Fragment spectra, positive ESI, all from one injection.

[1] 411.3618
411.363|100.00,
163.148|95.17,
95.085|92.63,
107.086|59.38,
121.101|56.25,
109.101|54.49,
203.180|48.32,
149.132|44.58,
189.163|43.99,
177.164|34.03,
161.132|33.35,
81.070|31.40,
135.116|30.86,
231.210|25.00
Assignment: Composition C29H47O+; not identified further. Class: Prenol lipids. Confidence 1.00. Retention 463 s.
Peaks:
81.070 C6H9+
95.085 C7H11+
107.086 C8H11+
109.101 C8H13+
121.101 C9H13+
135.116 C10H15+
149.132 C11H17+
161.132 C12H17+
163.148 C12H19+
177.164 C13H21+
189.163 C14H21+
203.180 C15H23+
231.210 C17H27+ (loss of C12H20O)
411.363 C29H47O+ (precursor)

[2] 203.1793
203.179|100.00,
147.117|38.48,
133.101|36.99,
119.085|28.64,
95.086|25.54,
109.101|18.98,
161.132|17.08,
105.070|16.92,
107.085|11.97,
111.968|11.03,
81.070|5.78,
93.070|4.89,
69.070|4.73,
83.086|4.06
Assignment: Composition C15H23+; not identified further. Confidence 1.00. Retention 465 s.
Peaks:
69.070 C5H9+ (loss of C10H14)
81.070 C6H9+ (loss of C9H14)
83.086 C6H11+ (loss of C9H12)
93.070 C7H9+ (loss of C8H14)
95.086 C7H11+ (loss of C8H12)
105.070 C8H9+ (loss of C7H14)
107.085 C8H11+ (loss of C7H12)
109.101 C8H13+ (loss of C7H10)
119.085 C9H11+ (loss of C6H12)
133.101 C10H13+ (loss of C5H10)
147.117 C11H15+ (loss of C4H8)
161.132 C12H17+ (loss of C3H6)
203.179 C15H23+ (precursor)

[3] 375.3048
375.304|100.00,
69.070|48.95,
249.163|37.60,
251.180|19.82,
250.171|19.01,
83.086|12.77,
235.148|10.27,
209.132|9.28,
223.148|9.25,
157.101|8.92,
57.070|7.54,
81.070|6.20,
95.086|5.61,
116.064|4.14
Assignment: Composition C28H39+; not identified further. Confidence 1.00. Retention 469 s.
Peaks:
57.070 C4H9+
69.070 C5H9+
81.070 C6H9+
83.086 C6H11+
95.086 C7H11+
157.101 C12H13+
209.132 C16H17+ (loss of C12H22)
223.148 C17H19+ (loss of C11H20)
235.148 C18H19+ (loss of C10H20)
249.163 C19H21+ (loss of C9H18)
250.171 C19H22+•
251.180 C19H23+ (loss of C9H16)
375.304 C28H39+ (precursor)

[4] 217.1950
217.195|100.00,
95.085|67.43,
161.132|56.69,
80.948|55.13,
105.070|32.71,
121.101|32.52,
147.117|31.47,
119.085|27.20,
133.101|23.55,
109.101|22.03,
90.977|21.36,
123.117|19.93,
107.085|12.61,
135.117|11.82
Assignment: Composition C16H25+; not identified further. Confidence 1.00. Retention 473 s.
Peaks:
95.085 C7H11+ (loss of C9H14)
105.070 C8H9+ (loss of C8H16)
107.085 C8H11+ (loss of C8H14)
109.101 C8H13+ (loss of C8H12)
119.085 C9H11+ (loss of C7H14)
121.101 C9H13+ (loss of C7H12)
123.117 C9H15+ (loss of C7H10)
133.101 C10H13+ (loss of C6H12)
135.117 C10H15+ (loss of C6H10)
147.117 C11H15+ (loss of C5H10)
161.132 C12H17+ (loss of C4H8)
217.195 C16H25+ (precursor)

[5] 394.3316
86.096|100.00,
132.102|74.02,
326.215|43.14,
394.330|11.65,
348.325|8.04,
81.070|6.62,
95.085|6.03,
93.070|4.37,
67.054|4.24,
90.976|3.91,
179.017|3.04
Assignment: C24H43NO3, seen as [M+H]+: FA 18:2 amide of leucine. Class: N-acyl amide. Retention 476 s.
Peaks:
67.054 C5H7+
81.070 C6H9+
86.096 C5H12N+
95.085 C7H11+
132.102 C6H14NO2+
394.330 C24H44NO3+ (precursor)

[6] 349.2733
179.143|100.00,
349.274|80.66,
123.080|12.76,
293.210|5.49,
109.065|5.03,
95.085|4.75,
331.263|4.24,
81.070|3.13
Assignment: Composition C22H37O3+; not identified further. Class: Fatty Acyls. Confidence 1.00. Retention 478 s.
Peaks:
95.085 C7H11+
109.065 C7H9O+
123.080 C8H11O+
179.143 C12H19O+ (loss of C10H18O2)
293.210 C18H29O3+ (loss of C4H8)
331.263 C22H35O2+ (loss of H2O)
349.274 C22H37O3+ (precursor)

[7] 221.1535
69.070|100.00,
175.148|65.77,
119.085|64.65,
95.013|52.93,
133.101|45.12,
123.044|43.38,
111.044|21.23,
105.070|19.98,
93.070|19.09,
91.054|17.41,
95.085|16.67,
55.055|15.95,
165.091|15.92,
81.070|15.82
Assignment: Composition C14H21O2+; not identified further. Confidence 0.99. Retention 479 s.
Peaks:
55.055 C4H7+ (loss of C10H14O2)
69.070 C5H9+ (loss of C9H12O2)
81.070 C6H9+ (loss of C8H12O2)
91.054 C7H7+ (loss of C7H14O2)
93.070 C7H9+ (loss of C7H12O2)
95.013 C5H3O2+ (loss of C9H18)
95.085 C7H11+ (loss of C7H10O2)
105.070 C8H9+ (loss of C6H12O2)
111.044 C6H7O2+ (loss of C8H14)
119.085 C9H11+ (loss of C5H10O2)
123.044 C7H7O2+ (loss of C7H14)
133.101 C10H13+ (loss of C4H8O2)
165.091 C10H13O2+ (loss of C4H8)
175.148 C13H19+ (loss of CH2O2)

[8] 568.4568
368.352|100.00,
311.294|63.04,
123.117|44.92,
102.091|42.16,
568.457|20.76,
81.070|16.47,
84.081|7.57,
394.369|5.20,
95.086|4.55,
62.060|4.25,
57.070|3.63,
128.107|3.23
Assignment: Composition C33H62NO6+; not identified further. Confidence 0.99. Retention 487 s.
Peaks:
62.060 C2H8NO+
81.070 C6H9+
84.081 C5H10N+
95.086 C7H11+
102.091 C5H12NO+
123.117 C9H15+
311.294 C20H39O2+
368.352 C23H46NO2+
394.369 C25H48NO2+ (loss of C8H14O4)
568.457 C33H62NO6+ (precursor)

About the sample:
Source given for the study: environmental samples
Acquired on: Q Exactive
Method: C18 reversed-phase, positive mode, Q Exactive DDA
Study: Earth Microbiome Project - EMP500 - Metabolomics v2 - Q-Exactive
